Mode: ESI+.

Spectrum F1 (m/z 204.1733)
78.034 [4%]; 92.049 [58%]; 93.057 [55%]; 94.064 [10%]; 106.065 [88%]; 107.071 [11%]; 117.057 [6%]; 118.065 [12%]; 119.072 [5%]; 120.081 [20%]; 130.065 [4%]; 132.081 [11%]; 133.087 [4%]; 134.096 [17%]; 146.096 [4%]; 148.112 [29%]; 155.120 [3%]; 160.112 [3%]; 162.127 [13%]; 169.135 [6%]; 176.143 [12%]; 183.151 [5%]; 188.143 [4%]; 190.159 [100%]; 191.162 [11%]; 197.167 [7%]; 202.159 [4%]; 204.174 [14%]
The ion is C14H22N+. Class: Pyridines and derivatives. Observed at 6.4 min.
Peak assignments: 204.174: C14H22N+ precursor | 176.143: C12H18N+ (C2H4 lost) | 162.127: C11H16N+ (C3H6 lost) | 148.112: C10H14N+ (C4H8 lost) | 146.096: C10H12N+ (C4H10 lost) | 134.096: C9H12N+ (C5H10 lost) | 132.081: C9H10N+ (C5H12 lost) | 118.065: C8H8N+ (C6H14 lost) | 106.065: C7H8N+ (C7H14 lost) | 94.064: C6H8N+ | 92.049: C6H6N+ | 78.034: C5H4N+

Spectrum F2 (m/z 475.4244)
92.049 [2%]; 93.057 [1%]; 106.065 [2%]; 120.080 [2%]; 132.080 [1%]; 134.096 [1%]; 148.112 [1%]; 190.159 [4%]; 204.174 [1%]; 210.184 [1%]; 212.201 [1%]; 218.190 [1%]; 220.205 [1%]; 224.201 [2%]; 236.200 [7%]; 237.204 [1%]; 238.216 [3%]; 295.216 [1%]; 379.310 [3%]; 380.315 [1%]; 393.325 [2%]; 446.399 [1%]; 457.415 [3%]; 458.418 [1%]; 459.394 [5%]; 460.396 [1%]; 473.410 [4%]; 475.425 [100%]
Ion C30H55N2O2+, likely [M+H]+ of C30H54N2O2; structure open. Observed at 6.5 min.
Peak assignments: 475.425: C30H55N2O2+ precursor | 459.394: C29H51N2O2+ (CH4 lost) | 457.415: C30H53N2O+ (H2O lost) | 446.399: C29H52NO2+ (CH3N lost) | 238.216: C15H28NO+ | 236.200: C15H26NO+ | 224.201: C14H26NO+ | 220.205: C15H26N+ | 218.190: C15H24N+ | 212.201: C13H26NO+ | 210.184: C13H24NO+ | 204.174: C14H22N+ | 148.112: C10H14N+ | 134.096: C9H12N+ | 132.080: C9H10N+ | 106.065: C7H8N+ | 92.049: C6H6N+

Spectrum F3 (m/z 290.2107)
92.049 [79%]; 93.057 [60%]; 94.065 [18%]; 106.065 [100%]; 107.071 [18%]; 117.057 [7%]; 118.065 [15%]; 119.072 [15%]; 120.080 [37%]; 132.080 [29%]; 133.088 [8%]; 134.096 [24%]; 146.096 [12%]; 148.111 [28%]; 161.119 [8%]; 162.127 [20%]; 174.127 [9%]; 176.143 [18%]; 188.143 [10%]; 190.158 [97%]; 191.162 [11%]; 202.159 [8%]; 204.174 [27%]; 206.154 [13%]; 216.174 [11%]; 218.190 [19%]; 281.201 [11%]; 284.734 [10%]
The ion is C18H28NO2+. Observed at 6.7 min.
Peak assignments: 218.190: C15H24N+ (C3H4O2 lost) | 216.174: C15H22N+ (C3H6O2 lost) | 206.154: C13H20NO+ (C5H8O lost) | 204.174: C14H22N+ (C4H6O2 lost) | 202.159: C14H20N+ (C4H8O2 lost) | 188.143: C13H18N+ | 176.143: C12H18N+ | 174.127: C12H16N+ | 162.127: C11H16N+ | 148.111: C10H14N+ | 146.096: C10H12N+ | 134.096: C9H12N+ | 132.080: C9H10N+ | 118.065: C8H8N+ | 106.065: C7H8N+ | 94.065: C6H8N+ | 92.049: C6H6N+

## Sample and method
Species: Xestospongia (sponge)
Material: frozen sponge tissue
Method: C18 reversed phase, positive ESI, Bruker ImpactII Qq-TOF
Setting: Solomon Islands
Extract: dichloromethane-methanol (1:1)
Project: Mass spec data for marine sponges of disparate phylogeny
Tags: Marine sponge, Natural products
Repository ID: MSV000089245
